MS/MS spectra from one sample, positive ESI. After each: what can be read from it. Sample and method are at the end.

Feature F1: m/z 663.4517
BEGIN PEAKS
[607.3911] 338 C38H56O4P+
[551.3281] 384 C34H48O4P+
[496.2697] 11
[495.2657] 999 C30H40O4P+
[481.2617] 11
[447.3467] 11
[439.2032] 538 C26H32O4P+
[383.1407] 526 C22H24O4P+
[327.0777] 357 C18H16O4P+
[307.1087] 18
[251.0464] 28
[147.1168] 28
[73.0284] 13
[57.0701] 208 C4H9+
END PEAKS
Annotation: Composition C42H64O4P+; not identified further. Eluted at 331 s.

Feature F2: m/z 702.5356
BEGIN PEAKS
[702.5363] 483 C35H76NO12+ precursor
[685.5107] 75 C35H73O12+
[595.0042] 12
[503.3055] 44 C22H47O12+
[502.9519] 12
[448.3503] 18
[447.3466] 80
[337.3582] 12
[271.2627] 35
[226.9515] 21
[177.1120] 119 C8H17O4+
[158.9643] 14
[133.0858] 468 C6H13O3+
[131.0703] 14
[130.0862] 21
[117.0910] 50 C6H13O2+
[107.0703] 14
[97.1012] 19
[91.0754] 16
[89.0597] 999 C4H9O2+
[87.0440] 70 C4H7O2+
[85.1012] 180 C6H13+
[83.0857] 12
[73.0650] 56 C4H9O+
[73.0286] 16
[71.0857] 237 C5H11+
[57.0703] 219 C4H9+
[55.0546] 12
END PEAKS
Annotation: C35H76NO12+; most likely C35H72O12 as [M+NH4]+. No structure assigned. Eluted at 333 s.
Ranked candidates for C35H72O12 [M+NH4]+: CCCCCCCCCCCCCOCCOCCOCCOCCOCCOCCOCCOCCOCCOCCOCCO: 30%; CC(C)CCCCCCCCCCOCCOCCOCCOCCOCCOCCOCCOCCOCCOCCOCCO: 8%; not listed: 62%

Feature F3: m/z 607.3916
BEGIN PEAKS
[607.3913] 999 C38H56O4P+ precursor
[551.3281] 421 C34H48O4P+
[495.2656] 818 C30H40O4P+
[447.3465] 16
[439.2031] 488 C26H32O4P+
[383.1407] 496 C22H24O4P+
[341.3163] 42
[327.3365] 45
[327.0777] 425 C18H16O4P+
[324.2893] 229
[323.3053] 103
[310.3095] 241
[309.3257] 79
[307.1080] 8
[251.0463] 20
[117.0908] 18
[59.0496] 59 C3H7O+
[57.0703] 240 C4H9+
END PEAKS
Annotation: C38H56O4P+; most likely C38H55O4P as [M+H]+. No structure assigned. Eluted at 343 s.
Ranked candidates for C38H55O4P [M+H]+: CC(C)(C)c1ccc(OP(=O)(Oc2ccc(C(C)(C)C)cc2C(C)(C)C)Oc2ccc(C(C)(C)C)cc2C(C)(C)C)cc1 (in silico): 15%; (2-tert-butylphenyl) bis(2,4-ditert-butylphenyl) phosphate, CC(C)(C)c1ccc(OP(=O)(Oc2ccccc2C(C)(C)C)Oc2ccc(C(C)(C)C)cc2C(C)(C)C)c(C(C)(C)C)c1: 14%; not listed: 71%

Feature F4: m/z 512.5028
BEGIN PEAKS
[512.5035] 999 C32H66NO3+ precursor
[311.2935] 28 C20H39O2+
[283.2625] 343 C18H35O2+
[274.2735] 22 C16H36NO2+
[256.2632] 387 C16H34NO+
[255.2316] 5
[228.2321] 33 C14H30NO+
[102.0913] 51 C5H12NO+
[97.1012] 5
[95.0855] 7
[88.0757] 61 C4H10NO+
[85.1012] 13
[83.0856] 7
[81.0700] 6
[71.0858] 15
[70.0654] 23 C4H8N+
[57.0703] 27 C4H9+
END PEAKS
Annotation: Composition C32H66NO3+; not identified further. Eluted at 350 s.

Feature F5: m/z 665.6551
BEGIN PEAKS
[665.6554] 558 C42H85N2O3+ precursor
[647.6447] 393 C42H83N2O2+
[383.3994] 409 C24H51N2O+
[381.3838] 383 C24H49N2O+
[366.3729] 124 C24H48NO+
[364.3572] 103 C24H46NO+
[117.1385] 169 C6H17N2+
[100.1120] 999 C6H14N+
[97.1012] 19
[95.0854] 30
[87.0441] 20
[83.0856] 68 C6H11+
[81.0700] 19
[81.0312] 15
[71.0858] 22
[59.0495] 50 C3H7O+
[57.0703] 19
[55.0547] 28
END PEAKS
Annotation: C42H85N2O3+; most likely C42H84N2O3 as [M+H]+. No structure assigned. Likely class: Fatty Acyls. Eluted at 355 s.
Ranked candidates for C42H84N2O3 [M+H]+: CCCCCCCCCCCCCCCCCC(=O)NCCCCCCNC(=O)CCCCCCCCCCC(O)CCCCCC (in silico): 18%; CCCCCCCCCCCCCCCCCC(=O)NCCCCCCNC(=O)CC(O)CCCCCCCCCCCCCCC (in silico): 3%; not listed: 79%

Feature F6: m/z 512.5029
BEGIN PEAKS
[512.5035] 999 C32H66NO3+ precursor
[311.2933] 31 C20H39O2+
[284.2941] 5
[283.2626] 413 C18H35O2+
[274.2735] 26 C16H36NO2+
[256.2632] 436 C16H34NO+
[228.2321] 48 C14H30NO+
[102.0913] 71 C5H12NO+
[95.0855] 9
[88.0757] 73 C4H10NO+
[85.1013] 15
[81.0700] 5
[71.0858] 21 C5H11+
[70.0654] 35 C4H8N+
[57.0703] 34 C4H9+
END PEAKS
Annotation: Composition C32H66NO3+; not identified further. Eluted at 396 s.

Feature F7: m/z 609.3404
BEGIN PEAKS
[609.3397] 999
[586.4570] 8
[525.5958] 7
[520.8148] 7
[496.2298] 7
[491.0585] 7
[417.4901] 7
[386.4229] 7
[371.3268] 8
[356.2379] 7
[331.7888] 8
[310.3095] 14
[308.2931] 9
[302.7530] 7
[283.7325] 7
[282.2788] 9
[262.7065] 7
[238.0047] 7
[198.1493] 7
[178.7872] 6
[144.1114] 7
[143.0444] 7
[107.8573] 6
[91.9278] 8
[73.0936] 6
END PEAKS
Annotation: Not annotated. Eluted at 435 s.

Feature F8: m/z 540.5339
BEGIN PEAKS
[540.5352] 999 C34H70NO3+ precursor
[311.2938] 260 C20H39O2+
[302.3049] 12
[284.2943] 178 C18H38NO+
[283.2628] 182 C18H35O2+
[274.2737] 24 C16H36NO2+
[256.2634] 303 C16H34NO+
[102.0914] 72 C5H12NO+
[97.1012] 8
[95.0855] 10
[88.0758] 91 C4H10NO+
[85.1013] 16 C6H13+
[83.0857] 10
[81.0700] 6
[71.0858] 33 C5H11+
[70.0654] 35 C4H8N+
[69.0702] 8
[57.0703] 41 C4H9+
END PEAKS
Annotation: Composition C34H70NO3+; not identified further. Eluted at 458 s.

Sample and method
Sample origin: Methylobacter tundripaludum
MS platform: Q-Exactive
Preparation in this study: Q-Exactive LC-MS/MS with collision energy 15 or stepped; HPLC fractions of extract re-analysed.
Data set: Methylobacter Natural Product Discovery
MassIVE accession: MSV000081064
